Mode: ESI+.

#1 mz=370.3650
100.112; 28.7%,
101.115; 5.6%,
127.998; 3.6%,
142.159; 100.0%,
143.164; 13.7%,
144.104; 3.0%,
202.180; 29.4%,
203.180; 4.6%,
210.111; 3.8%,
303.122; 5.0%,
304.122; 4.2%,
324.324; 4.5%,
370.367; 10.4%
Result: C23H48NO2+; most likely C23H47NO2 as [M+H]+. No structure assigned. It comes off at 6.0 min.
Peak assignments: 100.112 C6H14N+; 142.159 C9H20N+; 202.180 C11H24NO2+; 203.180 C15H23+; 324.324 C21H42NO+; 370.367 C23H48NO2+ precursor
Possible structures for C23H47NO2 [M+H]+ (probability): CCCCCCCCCCCCOC(=O)CCN(CCCC)CCCC (in silico): 0.15; not listed: 0.85

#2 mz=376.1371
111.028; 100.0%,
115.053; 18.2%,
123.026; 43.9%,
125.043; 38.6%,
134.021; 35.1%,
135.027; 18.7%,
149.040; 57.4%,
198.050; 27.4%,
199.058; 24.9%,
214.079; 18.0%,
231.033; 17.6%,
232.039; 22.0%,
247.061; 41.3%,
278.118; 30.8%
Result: C20H25NO2S2, seen as [M+H]+; assigned to Tiagabine, Cc1ccsc1C(=CCCN1CCCC(C(=O)O)C1)c1sccc1C. It comes off at 3.9 min.
Peak assignments: 111.028 C6H7S+; 115.053 C9H7+; 123.026 C7H7S+; 125.043 C7H9S+; 135.027 C8H7S+; 247.061 C14H15S2+ (*CCC=C(c1sccc1C)c1sccc1C); 278.118 C15H20NO2S+ (*C(=CCCN1CCCC(C(=O)O)C1)c1sccc1C)
Possible structures for C20H25NO2S2 [M+H]+ (probability): Tiagabine, Cc1ccsc1C(=CCCN1CCCC(C(=O)O)C1)c1sccc1C: 0.90; not listed: 0.10

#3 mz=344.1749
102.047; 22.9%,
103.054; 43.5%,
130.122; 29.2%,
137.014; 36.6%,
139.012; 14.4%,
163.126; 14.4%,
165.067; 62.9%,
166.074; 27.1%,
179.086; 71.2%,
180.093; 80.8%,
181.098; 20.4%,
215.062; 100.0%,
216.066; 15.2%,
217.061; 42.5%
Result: Clemastine, CN1CCCC1CCOC(C)(c1ccccc1)c1ccc(Cl)cc1 or a close isomer (C21H26ClNO, [M+H]+). Class: Benzene and substituted derivatives. It comes off at 4.6 min.
Peak assignments: 103.054 C8H7+; 130.122 C7H16NO+; 137.014 C8H6Cl+; 163.126 C9H20Cl+; 179.086 C14H11+; 215.062 C14H12Cl+
Possible structures for C21H26ClNO [M+H]+ (probability): Clemastine, CN1CCCC1CCOC(C)(c1ccccc1)c1ccc(Cl)cc1: 0.28; not listed: 0.72

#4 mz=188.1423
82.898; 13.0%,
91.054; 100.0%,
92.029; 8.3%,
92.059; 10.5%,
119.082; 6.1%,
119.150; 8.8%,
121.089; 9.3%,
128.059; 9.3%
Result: Ion formula C13H18N+; adduct and structure open. Class: Benzene and substituted derivatives. It comes off at 3.1 min.
Peak assignments: 91.054 C7H7+

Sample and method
Acquired on: maXis
Study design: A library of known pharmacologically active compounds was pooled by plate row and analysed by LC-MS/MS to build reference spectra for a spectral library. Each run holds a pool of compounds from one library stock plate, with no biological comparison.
Preparation in this study: Stock compounds (10 mM DMSO) pooled per row into methanol, diluted to 10 µM; Kinetex C18 column, 7 min water-acetonitrile gradient with 0.1% formic acid; Bruker maXis qTOF, positive ESI, data-dependent MS/MS.
Dose: 10 µM
Run type: standard
Extract: methanol
Study: NIH Pharmacologically Active Library
